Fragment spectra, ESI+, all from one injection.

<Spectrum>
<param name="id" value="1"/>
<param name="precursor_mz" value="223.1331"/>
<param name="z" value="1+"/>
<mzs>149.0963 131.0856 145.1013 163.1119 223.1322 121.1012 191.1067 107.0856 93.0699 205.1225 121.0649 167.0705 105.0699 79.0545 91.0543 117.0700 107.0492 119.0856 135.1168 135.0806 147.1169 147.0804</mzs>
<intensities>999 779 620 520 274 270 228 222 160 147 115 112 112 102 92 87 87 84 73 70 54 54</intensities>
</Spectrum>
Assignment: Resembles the [M+H]+ spectrum of Methyl jasmonate (CCC=CCC1C(=O)CCC1CC(=O)OC, m/z 225.1485); the precursor differs by -H2. Likely C13H18O3, observed as [M+H]+. Suggests two fewer hydrogens (one more ring or double bond). The formula is firmer than the structure. It comes off at 598 s.
Peak assignments: 223.1322: C13H19O3+ (precursor); 205.1225: C13H17O2+ (loss of H2O); 191.1067: C12H15O2+ (loss of CH4O); 167.0705: C9H11O3+ (loss of C4H8); 163.1119: C11H15O+ (loss of C2H4O2); 149.0963: C10H13O+ (loss of C3H6O2); 147.1169: C11H15+ (loss of C2H4O3); 147.0804: C10H11O+ (loss of C3H8O2); 145.1013: C11H13+ (loss of C2H6O3); 131.0856: C10H11+ (loss of C3H8O3); 121.0649: C8H9O+; 119.0856: C9H11+; 117.0700: C9H9+; 107.0856: C8H11+; 107.0492: C7H7O+; 105.0699: C8H9+; 93.0699: C7H9+; 91.0543: C7H7+; 79.0545: C6H7+

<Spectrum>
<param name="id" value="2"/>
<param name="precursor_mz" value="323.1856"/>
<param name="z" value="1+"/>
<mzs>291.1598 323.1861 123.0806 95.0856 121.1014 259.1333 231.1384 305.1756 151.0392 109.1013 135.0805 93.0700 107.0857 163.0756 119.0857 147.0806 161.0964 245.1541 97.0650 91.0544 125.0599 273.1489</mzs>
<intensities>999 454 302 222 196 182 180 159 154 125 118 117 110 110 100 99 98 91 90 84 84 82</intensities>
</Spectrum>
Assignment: The ion is C18H27O5+. Confidence 0.99. It comes off at 603 s.
Peak assignments: 323.1861: C18H27O5+ (precursor); 305.1756: C18H25O4+ (loss of H2O); 291.1598: C17H23O4+ (loss of CH4O); 273.1489: C17H21O3+ (loss of CH6O2); 259.1333: C16H19O3+ (loss of C2H8O2); 245.1541: C16H21O2+ (loss of C2H6O3); 231.1384: C15H19O2+ (loss of C3H8O3); 163.0756: C10H11O2+; 161.0964: C11H13O+; 151.0392: C8H7O3+; 147.0806: C10H11O+; 135.0805: C9H11O+; 125.0599: C7H9O2+; 119.0857: C9H11+; 109.1013: C8H13+; 107.0857: C8H11+; 97.0650: C6H9O+; 95.0856: C7H11+; 93.0700: C7H9+; 91.0544: C7H7+

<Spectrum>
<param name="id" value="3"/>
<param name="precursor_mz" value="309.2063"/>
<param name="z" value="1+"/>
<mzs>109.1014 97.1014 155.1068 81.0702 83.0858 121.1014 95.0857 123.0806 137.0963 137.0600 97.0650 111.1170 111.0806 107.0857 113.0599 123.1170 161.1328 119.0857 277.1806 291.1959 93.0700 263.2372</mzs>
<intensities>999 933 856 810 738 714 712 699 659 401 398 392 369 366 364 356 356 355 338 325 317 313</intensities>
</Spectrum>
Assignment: The ion is C18H29O4+. Confidence 0.99. It comes off at 603 s.
Peak assignments: 291.1959: C18H27O3+ (loss of H2O); 277.1806: C17H25O3+ (loss of CH4O); 161.1328: C12H17+; 155.1068: C9H15O2+; 137.0963: C9H13O+; 137.0600: C8H9O2+; 123.1170: C9H15+; 119.0857: C9H11+; 113.0599: C6H9O2+; 111.1170: C8H15+; 111.0806: C7H11O+; 109.1014: C8H13+; 107.0857: C8H11+; 97.1014: C7H13+; 97.0650: C6H9O+; 95.0857: C7H11+; 93.0700: C7H9+; 83.0858: C6H11+; 81.0702: C6H9+

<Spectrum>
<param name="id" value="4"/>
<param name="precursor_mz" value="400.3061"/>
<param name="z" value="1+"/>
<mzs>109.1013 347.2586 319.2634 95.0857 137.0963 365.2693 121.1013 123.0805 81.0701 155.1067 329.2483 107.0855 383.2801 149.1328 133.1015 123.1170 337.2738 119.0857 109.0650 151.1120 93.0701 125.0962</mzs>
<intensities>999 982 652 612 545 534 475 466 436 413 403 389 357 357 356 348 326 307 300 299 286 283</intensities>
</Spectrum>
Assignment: The ion is C22H42NO5+. Confidence 1.00. It comes off at 604 s.
Peak assignments: 383.2801: C22H39O5+ (loss of NH3); 365.2693: C22H37O4+ (loss of H2O + NH3); 347.2586: C22H35O3+ (loss of 2 H2O + NH3); 337.2738: C21H37O3+ (loss of CH5NO2); 329.2483: C22H33O2+ (loss of H9NO3); 319.2634: C21H35O2+ (loss of CH7NO3); 155.1067: C9H15O2+; 151.1120: C10H15O+; 149.1328: C11H17+; 137.0963: C9H13O+; 125.0962: C8H13O+; 123.1170: C9H15+; 119.0857: C9H11+; 109.1013: C8H13+; 109.0650: C7H9O+; 107.0855: C8H11+; 95.0857: C7H11+; 93.0701: C7H9+; 81.0701: C6H9+

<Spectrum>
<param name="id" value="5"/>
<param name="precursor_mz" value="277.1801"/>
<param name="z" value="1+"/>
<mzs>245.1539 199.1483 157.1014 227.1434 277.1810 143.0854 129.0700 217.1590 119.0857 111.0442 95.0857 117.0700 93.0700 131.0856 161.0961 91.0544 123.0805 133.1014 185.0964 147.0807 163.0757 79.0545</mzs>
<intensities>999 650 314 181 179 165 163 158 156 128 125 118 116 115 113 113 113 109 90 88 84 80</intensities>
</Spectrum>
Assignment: The ion is C17H25O3+. Confidence 1.00. It comes off at 605 s.
Peak assignments: 277.1810: C17H25O3+ (precursor); 245.1539: C16H21O2+ (loss of CH4O); 227.1434: C16H19O+ (loss of CH6O2); 217.1590: C15H21O+ (loss of C2H4O2); 199.1483: C15H19+ (loss of C2H6O3); 163.0757: C10H11O2+; 161.0961: C11H13O+; 157.1014: C12H13+; 147.0807: C10H11O+; 143.0854: C11H11+; 131.0856: C10H11+; 129.0700: C10H9+; 119.0857: C9H11+; 117.0700: C9H9+; 111.0442: C6H7O2+; 95.0857: C7H11+; 93.0700: C7H9+; 91.0544: C7H7+; 79.0545: C6H7+

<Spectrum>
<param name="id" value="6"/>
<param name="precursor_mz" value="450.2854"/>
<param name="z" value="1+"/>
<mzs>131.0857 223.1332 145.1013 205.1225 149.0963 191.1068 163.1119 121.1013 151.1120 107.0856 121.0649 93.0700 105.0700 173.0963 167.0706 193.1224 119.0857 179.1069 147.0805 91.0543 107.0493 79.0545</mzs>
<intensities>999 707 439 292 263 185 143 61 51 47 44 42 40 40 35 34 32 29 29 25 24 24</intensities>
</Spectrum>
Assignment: The ion is C25H40NO6+. Confidence 1.00. It comes off at 605 s.
Peak assignments: 223.1332: C13H19O3+; 205.1225: C13H17O2+; 191.1068: C12H15O2+; 173.0963: C12H13O+; 163.1119: C11H15O+; 151.1120: C10H15O+; 149.0963: C10H13O+; 145.1013: C11H13+; 131.0857: C10H11+; 121.0649: C8H9O+; 107.0856: C8H11+; 105.0700: C8H9+; 93.0700: C7H9+

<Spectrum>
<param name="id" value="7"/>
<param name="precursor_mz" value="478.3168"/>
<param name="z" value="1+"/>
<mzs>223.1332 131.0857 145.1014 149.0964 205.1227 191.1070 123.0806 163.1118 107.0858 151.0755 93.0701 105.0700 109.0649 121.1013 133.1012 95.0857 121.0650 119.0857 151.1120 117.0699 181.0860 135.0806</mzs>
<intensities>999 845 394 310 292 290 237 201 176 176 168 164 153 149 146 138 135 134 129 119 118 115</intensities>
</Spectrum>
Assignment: The ion is C27H44NO6+. Confidence 1.00. It comes off at 606 s.
Peak assignments: 223.1332: C13H19O3+; 205.1227: C13H17O2+; 191.1070: C12H15O2+; 181.0860: C10H13O3+; 163.1118: C11H15O+; 151.1120: C10H15O+; 151.0755: C9H11O2+; 149.0964: C10H13O+; 145.1014: C11H13+; 135.0806: C9H11O+; 131.0857: C10H11+; 121.0650: C8H9O+; 119.0857: C9H11+; 117.0699: C9H9+; 109.0649: C7H9O+; 107.0858: C8H11+; 105.0700: C8H9+; 95.0857: C7H11+; 93.0701: C7H9+

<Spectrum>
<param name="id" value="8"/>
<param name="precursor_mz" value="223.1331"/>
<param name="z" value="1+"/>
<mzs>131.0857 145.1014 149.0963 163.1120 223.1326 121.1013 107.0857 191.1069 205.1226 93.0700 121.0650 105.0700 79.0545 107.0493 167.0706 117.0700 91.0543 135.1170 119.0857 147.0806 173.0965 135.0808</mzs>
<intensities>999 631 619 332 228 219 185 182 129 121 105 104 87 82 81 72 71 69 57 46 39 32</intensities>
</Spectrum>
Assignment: Level 3: related to the [M+H]+ ion of Methyl jasmonate, CCC=CCC1C(=O)CCC1CC(=O)OC, with -H2 (-2.0157 Da). Formula C13H18O3, [M+H]+. Likely change: two fewer hydrogens (one more ring or double bond). The scaffold is a hypothesis. May be an in-source fragment of scan 6. It comes off at 606 s.
Peak assignments: 223.1326: C13H19O3+ (precursor); 205.1226: C13H17O2+ (loss of H2O); 191.1069: C12H15O2+ (loss of CH4O); 173.0965: C12H13O+ (loss of CH6O2); 167.0706: C9H11O3+ (loss of C4H8); 163.1120: C11H15O+ (loss of C2H4O2); 149.0963: C10H13O+ (loss of C3H6O2); 147.0806: C10H11O+ (loss of C3H8O2); 145.1014: C11H13+ (loss of C2H6O3); 131.0857: C10H11+ (loss of C3H8O3); 121.0650: C8H9O+; 119.0857: C9H11+; 117.0700: C9H9+; 107.0857: C8H11+; 107.0493: C7H7O+; 105.0700: C8H9+; 93.0700: C7H9+; 91.0543: C7H7+; 79.0545: C6H7+

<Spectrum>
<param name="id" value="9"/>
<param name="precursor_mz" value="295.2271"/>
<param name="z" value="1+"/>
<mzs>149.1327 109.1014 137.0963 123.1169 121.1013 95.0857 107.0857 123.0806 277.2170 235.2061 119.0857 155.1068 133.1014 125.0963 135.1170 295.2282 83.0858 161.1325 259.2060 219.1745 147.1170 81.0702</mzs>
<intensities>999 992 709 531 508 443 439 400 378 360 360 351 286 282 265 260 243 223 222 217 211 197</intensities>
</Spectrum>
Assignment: The ion is C18H31O3+. Confidence 1.00. It comes off at 607 s.
Peak assignments: 295.2282: C18H31O3+ (precursor); 277.2170: C18H29O2+ (loss of H2O); 259.2060: C18H27O+ (loss of 2 H2O); 235.2061: C16H27O+ (loss of C2H4O2); 219.1745: C15H23O+ (loss of C3H8O2); 161.1325: C12H17+; 155.1068: C9H15O2+; 149.1327: C11H17+; 147.1170: C11H15+; 137.0963: C9H13O+; 135.1170: C10H15+; 125.0963: C8H13O+; 123.1169: C9H15+; 119.0857: C9H11+; 109.1014: C8H13+; 107.0857: C8H11+; 95.0857: C7H11+; 83.0858: C6H11+; 81.0702: C6H9+

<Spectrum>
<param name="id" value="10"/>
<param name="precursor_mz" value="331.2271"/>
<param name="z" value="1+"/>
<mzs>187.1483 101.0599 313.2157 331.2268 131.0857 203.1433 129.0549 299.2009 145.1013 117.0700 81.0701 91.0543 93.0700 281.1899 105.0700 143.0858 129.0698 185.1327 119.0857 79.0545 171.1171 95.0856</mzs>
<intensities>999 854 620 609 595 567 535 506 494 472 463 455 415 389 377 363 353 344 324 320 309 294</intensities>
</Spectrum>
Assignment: The ion is C21H31O3+. Confidence 1.00. It comes off at 608 s.
Peak assignments: 331.2268: C21H31O3+ (precursor); 313.2157: C21H29O2+ (loss of H2O); 299.2009: C20H27O2+ (loss of CH4O); 281.1899: C20H25O+ (loss of CH6O2); 203.1433: C14H19O+; 187.1483: C14H19+; 185.1327: C14H17+; 171.1171: C13H15+; 145.1013: C11H13+; 143.0858: C11H11+; 131.0857: C10H11+; 129.0698: C10H9+; 129.0549: C6H9O3+; 119.0857: C9H11+; 117.0700: C9H9+; 105.0700: C8H9+; 101.0599: C5H9O2+; 95.0856: C7H11+; 93.0700: C7H9+; 91.0543: C7H7+; 81.0701: C6H9+; 79.0545: C6H7+

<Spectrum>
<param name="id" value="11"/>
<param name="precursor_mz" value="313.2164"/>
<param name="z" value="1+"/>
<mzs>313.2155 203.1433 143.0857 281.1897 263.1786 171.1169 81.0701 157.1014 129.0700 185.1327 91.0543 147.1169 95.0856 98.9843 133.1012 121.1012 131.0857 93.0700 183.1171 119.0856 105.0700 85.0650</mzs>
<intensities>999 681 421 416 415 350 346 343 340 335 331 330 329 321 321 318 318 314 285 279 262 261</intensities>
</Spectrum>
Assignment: The ion is C21H29O2+. Confidence 1.00. May be an in-source fragment of scan 10. It comes off at 609 s.
Peak assignments: 313.2155: C21H29O2+ (precursor); 281.1897: C20H25O+ (loss of CH4O); 203.1433: C14H19O+; 185.1327: C14H17+; 183.1171: C14H15+; 171.1169: C13H15+; 157.1014: C12H13+; 147.1169: C11H15+; 143.0857: C11H11+; 131.0857: C10H11+; 129.0700: C10H9+; 119.0856: C9H11+; 105.0700: C8H9+; 95.0856: C7H11+; 93.0700: C7H9+; 91.0543: C7H7+; 85.0650: C5H9O+; 81.0701: C6H9+

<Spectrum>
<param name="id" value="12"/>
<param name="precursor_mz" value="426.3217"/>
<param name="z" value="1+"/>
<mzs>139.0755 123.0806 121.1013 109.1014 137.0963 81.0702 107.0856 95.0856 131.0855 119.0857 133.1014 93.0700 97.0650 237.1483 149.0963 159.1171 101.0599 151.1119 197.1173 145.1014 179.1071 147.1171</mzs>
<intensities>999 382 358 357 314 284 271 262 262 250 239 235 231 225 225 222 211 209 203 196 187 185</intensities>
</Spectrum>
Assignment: Likely formula C24H40O5 ([M+NH4]+, ion C24H44NO5+). Confidence 0.97. It comes off at 611 s.
Peak assignments: 237.1483: C14H21O3+; 197.1173: C11H17O3+; 179.1071: C11H15O2+; 159.1171: C12H15+; 151.1119: C10H15O+; 149.0963: C10H13O+; 147.1171: C11H15+; 145.1014: C11H13+; 139.0755: C8H11O2+; 137.0963: C9H13O+; 131.0855: C10H11+; 119.0857: C9H11+; 109.1014: C8H13+; 107.0856: C8H11+; 101.0599: C5H9O2+; 97.0650: C6H9O+; 95.0856: C7H11+; 93.0700: C7H9+; 81.0702: C6H9+

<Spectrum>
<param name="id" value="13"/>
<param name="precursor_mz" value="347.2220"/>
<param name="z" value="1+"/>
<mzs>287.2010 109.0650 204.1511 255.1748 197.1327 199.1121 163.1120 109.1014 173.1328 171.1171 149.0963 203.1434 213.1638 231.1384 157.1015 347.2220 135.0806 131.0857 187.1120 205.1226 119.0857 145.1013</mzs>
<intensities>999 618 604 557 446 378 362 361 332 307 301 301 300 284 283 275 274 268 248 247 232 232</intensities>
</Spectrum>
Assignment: Likely formula C21H30O4 ([M+H]+, ion C21H31O4+). Confidence 0.87. It comes off at 611 s.
Peak assignments: 347.2220: C21H31O4+ (precursor); 287.2010: C19H27O2+ (loss of C2H4O2); 255.1748: C18H23O+ (loss of C3H8O3); 231.1384: C15H19O2+; 213.1638: C16H21+; 205.1226: C13H17O2+; 204.1511: C14H20O+•; 203.1434: C14H19O+; 199.1121: C14H15O+; 197.1327: C15H17+; 187.1120: C13H15O+; 173.1328: C13H17+; 171.1171: C13H15+; 163.1120: C11H15O+; 157.1015: C12H13+; 149.0963: C10H13O+; 145.1013: C11H13+; 135.0806: C9H11O+; 131.0857: C10H11+; 119.0857: C9H11+; 109.1014: C8H13+; 109.0650: C7H9O+

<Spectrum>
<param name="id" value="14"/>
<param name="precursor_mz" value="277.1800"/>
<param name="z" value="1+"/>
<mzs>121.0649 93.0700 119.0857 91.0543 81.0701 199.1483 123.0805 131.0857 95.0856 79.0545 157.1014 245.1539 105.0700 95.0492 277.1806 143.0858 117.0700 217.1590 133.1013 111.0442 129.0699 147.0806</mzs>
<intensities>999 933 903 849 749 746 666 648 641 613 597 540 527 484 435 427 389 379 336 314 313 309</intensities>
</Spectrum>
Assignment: The ion is C17H25O3+. Confidence 1.00. It comes off at 611 s.
Peak assignments: 277.1806: C17H25O3+ (precursor); 245.1539: C16H21O2+ (loss of CH4O); 217.1590: C15H21O+ (loss of C2H4O2); 199.1483: C15H19+ (loss of C2H6O3); 157.1014: C12H13+; 147.0806: C10H11O+; 143.0858: C11H11+; 131.0857: C10H11+; 129.0699: C10H9+; 121.0649: C8H9O+; 119.0857: C9H11+; 117.0700: C9H9+; 111.0442: C6H7O2+; 105.0700: C8H9+; 95.0856: C7H11+; 95.0492: C6H7O+; 93.0700: C7H9+; 91.0543: C7H7+; 81.0701: C6H9+; 79.0545: C6H7+

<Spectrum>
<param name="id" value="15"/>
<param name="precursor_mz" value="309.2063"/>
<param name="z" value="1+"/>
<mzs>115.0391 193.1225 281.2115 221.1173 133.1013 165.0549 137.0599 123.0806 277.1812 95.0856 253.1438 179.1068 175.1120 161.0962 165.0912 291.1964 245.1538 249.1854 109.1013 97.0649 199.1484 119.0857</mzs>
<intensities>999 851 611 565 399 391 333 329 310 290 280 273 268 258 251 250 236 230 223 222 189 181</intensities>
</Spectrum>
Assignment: The ion is C18H29O4+. Confidence 1.00. It comes off at 612 s.
Peak assignments: 291.1964: C18H27O3+ (loss of H2O); 281.2115: C17H29O3+ (loss of CO); 253.1438: C14H21O4+ (loss of C4H8); 249.1854: C16H25O2+ (loss of C2H4O2); 245.1538: C16H21O2+ (loss of C2H8O2); 221.1173: C13H17O3+ (loss of C5H12O); 199.1484: C15H19+; 193.1225: C12H17O2+; 179.1068: C11H15O2+; 175.1120: C12H15O+; 165.0912: C10H13O2+; 165.0549: C9H9O3+; 161.0962: C11H13O+; 137.0599: C8H9O2+; 119.0857: C9H11+; 115.0391: C5H7O3+; 109.1013: C8H13+; 97.0649: C6H9O+; 95.0856: C7H11+

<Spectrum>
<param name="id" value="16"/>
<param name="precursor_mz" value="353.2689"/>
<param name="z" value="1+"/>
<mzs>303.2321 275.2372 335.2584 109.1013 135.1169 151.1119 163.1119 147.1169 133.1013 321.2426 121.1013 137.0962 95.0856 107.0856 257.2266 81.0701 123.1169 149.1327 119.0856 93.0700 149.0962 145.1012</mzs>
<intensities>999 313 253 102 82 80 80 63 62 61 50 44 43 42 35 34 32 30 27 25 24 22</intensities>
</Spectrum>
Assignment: Likely formula C21H36O4 ([M+H]+, ion C21H37O4+). Confidence 0.96. It comes off at 614 s.
Candidates for C21H36O4 [M+H]+, with the chance of each: CCCCCC1(O)C(C)=C(C)C(=O)C1CCCCCCCC(=O)OC, p=7%; CCCCC1C(=O)C(C)=C(C)C1(O)CCCCCCCCC(=O)OC, p=4%; none of these, p=89%
Peak assignments: 335.2584: C21H35O3+ (loss of H2O); 321.2426: C20H33O3+ (loss of CH4O); 303.2321: C20H31O2+ (loss of CH6O2); 275.2372: C19H31O+ (loss of C2H6O3); 163.1119: C11H15O+; 151.1119: C10H15O+; 147.1169: C11H15+; 137.0962: C9H13O+; 135.1169: C10H15+; 109.1013: C8H13+; 107.0856: C8H11+; 95.0856: C7H11+

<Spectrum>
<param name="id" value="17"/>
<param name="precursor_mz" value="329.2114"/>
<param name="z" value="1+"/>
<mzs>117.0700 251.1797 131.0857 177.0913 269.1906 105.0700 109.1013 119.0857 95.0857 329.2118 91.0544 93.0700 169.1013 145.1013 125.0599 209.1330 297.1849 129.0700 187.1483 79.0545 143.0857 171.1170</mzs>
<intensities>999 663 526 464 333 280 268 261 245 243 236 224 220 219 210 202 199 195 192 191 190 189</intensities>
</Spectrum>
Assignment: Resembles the [M+H-H2O]+ spectrum of FA 20:5;O (m/z 301.2162); the precursor differs by +CO. That gives C21H29O3+. The formula is firmer than the structure. It comes off at 614 s.
Peak assignments: 329.2118: C21H29O3+ (precursor); 269.1906: C19H25O+ (loss of C2H4O2); 209.1330: C16H17+; 187.1483: C14H19+; 177.0913: C11H13O2+; 171.1170: C13H15+; 169.1013: C13H13+; 145.1013: C11H13+; 143.0857: C11H11+; 131.0857: C10H11+; 129.0700: C10H9+; 119.0857: C9H11+; 117.0700: C9H9+; 109.1013: C8H13+; 105.0700: C8H9+; 95.0857: C7H11+; 93.0700: C7H9+; 91.0544: C7H7+; 79.0545: C6H7+

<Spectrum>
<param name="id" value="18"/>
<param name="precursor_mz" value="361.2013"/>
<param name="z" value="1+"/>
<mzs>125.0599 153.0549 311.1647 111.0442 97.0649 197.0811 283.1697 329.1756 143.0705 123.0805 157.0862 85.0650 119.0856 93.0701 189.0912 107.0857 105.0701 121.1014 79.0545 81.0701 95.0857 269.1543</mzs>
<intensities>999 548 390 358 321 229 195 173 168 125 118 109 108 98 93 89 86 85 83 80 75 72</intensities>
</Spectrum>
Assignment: The ion is C21H29O5+. Confidence 0.99. It comes off at 616 s.
Peak assignments: 329.1756: C20H25O4+ (loss of CH4O); 311.1647: C20H23O3+ (loss of CH6O2); 283.1697: C19H23O2+ (loss of C2H6O3); 269.1543: C18H21O2+ (loss of C3H8O3); 197.0811: C10H13O4+; 189.0912: C12H13O2+; 157.0862: C8H13O3+; 153.0549: C8H9O3+; 143.0705: C7H11O3+; 125.0599: C7H9O2+; 119.0856: C9H11+; 111.0442: C6H7O2+; 107.0857: C8H11+; 105.0701: C8H9+; 97.0649: C6H9O+; 95.0857: C7H11+; 93.0701: C7H9+; 85.0650: C5H9O+; 81.0701: C6H9+; 79.0545: C6H7+

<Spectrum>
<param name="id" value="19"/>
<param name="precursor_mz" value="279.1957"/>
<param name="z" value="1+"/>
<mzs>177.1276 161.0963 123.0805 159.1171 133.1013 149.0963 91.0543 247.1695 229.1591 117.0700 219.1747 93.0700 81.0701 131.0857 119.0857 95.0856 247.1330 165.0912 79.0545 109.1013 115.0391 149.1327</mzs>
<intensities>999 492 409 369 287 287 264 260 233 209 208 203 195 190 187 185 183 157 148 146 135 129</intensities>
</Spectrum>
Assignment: The ion is C17H27O3+. Confidence 1.00. It comes off at 618 s.
Peak assignments: 247.1695: C16H23O2+ (loss of CH4O); 229.1591: C16H21O+ (loss of CH6O2); 219.1747: C15H23O+ (loss of C2H4O2); 177.1276: C12H17O+; 165.0912: C10H13O2+; 161.0963: C11H13O+; 159.1171: C12H15+; 149.1327: C11H17+; 149.0963: C10H13O+; 131.0857: C10H11+; 119.0857: C9H11+; 117.0700: C9H9+; 115.0391: C5H7O3+; 109.1013: C8H13+; 95.0856: C7H11+; 93.0700: C7H9+; 91.0543: C7H7+; 81.0701: C6H9+; 79.0545: C6H7+

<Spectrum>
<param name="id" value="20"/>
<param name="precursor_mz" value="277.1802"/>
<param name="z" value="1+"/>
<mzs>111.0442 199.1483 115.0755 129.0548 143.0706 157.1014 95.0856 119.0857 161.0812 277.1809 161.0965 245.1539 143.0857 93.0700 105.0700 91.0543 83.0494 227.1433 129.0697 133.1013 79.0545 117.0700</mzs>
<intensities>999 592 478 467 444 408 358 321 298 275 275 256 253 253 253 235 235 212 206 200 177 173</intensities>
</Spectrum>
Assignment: The ion is C17H25O3+. Confidence 1.00. It comes off at 618 s.
Peak assignments: 277.1809: C17H25O3+ (precursor); 245.1539: C16H21O2+ (loss of CH4O); 227.1433: C16H19O+ (loss of CH6O2); 199.1483: C15H19+ (loss of C2H6O3); 161.0965: C11H13O+; 157.1014: C12H13+; 143.0857: C11H11+; 143.0706: C7H11O3+; 129.0697: C10H9+; 129.0548: C6H9O3+; 119.0857: C9H11+; 117.0700: C9H9+; 115.0755: C6H11O2+; 111.0442: C6H7O2+; 105.0700: C8H9+; 95.0856: C7H11+; 93.0700: C7H9+; 91.0543: C7H7+; 83.0494: C5H7O+; 79.0545: C6H7+

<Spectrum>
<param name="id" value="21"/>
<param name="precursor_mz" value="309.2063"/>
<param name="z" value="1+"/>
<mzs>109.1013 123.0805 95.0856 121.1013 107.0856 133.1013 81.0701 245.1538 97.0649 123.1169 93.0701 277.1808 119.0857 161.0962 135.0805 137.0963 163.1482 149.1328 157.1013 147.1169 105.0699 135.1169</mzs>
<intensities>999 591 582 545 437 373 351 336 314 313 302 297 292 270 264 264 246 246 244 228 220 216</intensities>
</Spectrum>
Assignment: The ion is C18H29O4+. Confidence 0.98. It comes off at 620 s.
Peak assignments: 277.1808: C17H25O3+ (loss of CH4O); 245.1538: C16H21O2+ (loss of C2H8O2); 163.1482: C12H19+; 161.0962: C11H13O+; 157.1013: C12H13+; 149.1328: C11H17+; 147.1169: C11H15+; 137.0963: C9H13O+; 135.1169: C10H15+; 135.0805: C9H11O+; 123.1169: C9H15+; 119.0857: C9H11+; 109.1013: C8H13+; 107.0856: C8H11+; 105.0699: C8H9+; 97.0649: C6H9O+; 95.0856: C7H11+; 93.0701: C7H9+; 81.0701: C6H9+

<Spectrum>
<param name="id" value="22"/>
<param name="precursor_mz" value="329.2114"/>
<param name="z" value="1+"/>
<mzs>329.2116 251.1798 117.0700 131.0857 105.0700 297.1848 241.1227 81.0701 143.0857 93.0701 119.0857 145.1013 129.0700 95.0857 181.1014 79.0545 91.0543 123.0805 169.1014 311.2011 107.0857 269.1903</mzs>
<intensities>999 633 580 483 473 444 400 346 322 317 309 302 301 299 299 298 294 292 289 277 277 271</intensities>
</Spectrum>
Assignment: The ion is C21H29O3+. Confidence 1.00. It comes off at 620 s.
Peak assignments: 329.2116: C21H29O3+ (precursor); 311.2011: C21H27O2+ (loss of H2O); 297.1848: C20H25O2+ (loss of CH4O); 269.1903: C19H25O+ (loss of C2H4O2); 251.1798: C19H23+ (loss of C2H6O3); 241.1227: C16H17O2+ (loss of C5H12O); 181.1014: C14H13+; 169.1014: C13H13+; 145.1013: C11H13+; 143.0857: C11H11+; 131.0857: C10H11+; 129.0700: C10H9+; 119.0857: C9H11+; 117.0700: C9H9+; 107.0857: C8H11+; 105.0700: C8H9+; 95.0857: C7H11+; 93.0701: C7H9+; 91.0543: C7H7+; 81.0701: C6H9+; 79.0545: C6H7+

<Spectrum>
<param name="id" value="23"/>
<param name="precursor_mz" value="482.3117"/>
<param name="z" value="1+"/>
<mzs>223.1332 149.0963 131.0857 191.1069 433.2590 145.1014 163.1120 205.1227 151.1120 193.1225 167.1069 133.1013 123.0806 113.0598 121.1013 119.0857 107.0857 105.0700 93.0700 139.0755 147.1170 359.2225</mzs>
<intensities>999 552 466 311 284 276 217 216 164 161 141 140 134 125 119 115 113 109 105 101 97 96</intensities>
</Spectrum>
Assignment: Likely formula C26H40O7 ([M+NH4]+, ion C26H44NO7+). Likely class: Fatty Acyls. Confidence 0.98. It comes off at 622 s.
Peak assignments: 433.2590: C25H37O6+ (loss of CH7NO); 223.1332: C13H19O3+; 205.1227: C13H17O2+; 193.1225: C12H17O2+; 191.1069: C12H15O2+; 167.1069: C10H15O2+; 163.1120: C11H15O+; 151.1120: C10H15O+; 149.0963: C10H13O+; 147.1170: C11H15+; 145.1014: C11H13+; 139.0755: C8H11O2+; 131.0857: C10H11+; 119.0857: C9H11+; 113.0598: C6H9O2+; 107.0857: C8H11+; 105.0700: C8H9+; 93.0700: C7H9+

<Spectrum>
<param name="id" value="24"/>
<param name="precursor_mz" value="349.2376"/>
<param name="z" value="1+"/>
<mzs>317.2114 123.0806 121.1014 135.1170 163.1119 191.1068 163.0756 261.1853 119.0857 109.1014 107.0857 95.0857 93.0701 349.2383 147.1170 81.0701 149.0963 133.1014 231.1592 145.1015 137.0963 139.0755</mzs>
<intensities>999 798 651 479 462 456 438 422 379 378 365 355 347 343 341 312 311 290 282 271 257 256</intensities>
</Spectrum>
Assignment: The ion is C21H33O4+. Confidence 1.00. It comes off at 623 s.
Peak assignments: 349.2383: C21H33O4+ (precursor); 317.2114: C20H29O3+ (loss of CH4O); 261.1853: C17H25O2+ (loss of C4H8O2); 231.1592: C12H23O4+; 191.1068: C12H15O2+; 163.1119: C11H15O+; 163.0756: C10H11O2+; 149.0963: C10H13O+; 147.1170: C11H15+; 145.1015: C11H13+; 139.0755: C8H11O2+; 137.0963: C9H13O+; 135.1170: C10H15+; 119.0857: C9H11+; 109.1014: C8H13+; 107.0857: C8H11+; 95.0857: C7H11+; 93.0701: C7H9+; 81.0701: C6H9+

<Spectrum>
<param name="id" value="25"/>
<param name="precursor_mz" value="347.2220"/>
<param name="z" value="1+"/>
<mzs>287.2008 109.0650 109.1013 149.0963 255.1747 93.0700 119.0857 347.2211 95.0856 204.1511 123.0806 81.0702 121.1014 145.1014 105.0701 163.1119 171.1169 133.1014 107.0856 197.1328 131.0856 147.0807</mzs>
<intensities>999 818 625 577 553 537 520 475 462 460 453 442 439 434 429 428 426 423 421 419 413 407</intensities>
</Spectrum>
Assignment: Level 3: related to the [M+H]+ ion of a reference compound, CC(=O)OCC(=CC(=O)O)CCC1=C(C)CC(=O)C2C(C)(C)CCCC12C, with -CH2O (-30.0106 Da). Formula C21H30O4, [M+H]+. The formula is firmer than the structure. It comes off at 623 s.
Peak assignments: 347.2211: C21H31O4+ (precursor); 287.2008: C19H27O2+ (loss of C2H4O2); 171.1169: C13H15+; 163.1119: C11H15O+; 149.0963: C10H13O+; 147.0807: C10H11O+; 145.1014: C11H13+; 131.0856: C10H11+; 119.0857: C9H11+; 109.1013: C8H13+; 109.0650: C7H9O+; 107.0856: C8H11+; 105.0701: C8H9+; 95.0856: C7H11+; 93.0700: C7H9+; 81.0702: C6H9+

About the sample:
Organism: Pseudo-nitzschia cuspidata
Mass spectrometer: Q Exactive
Method: Q Exactive
Treatment: jasmonic acid
Title: 220420 PcuspJA EnvMetabOrbi
Repository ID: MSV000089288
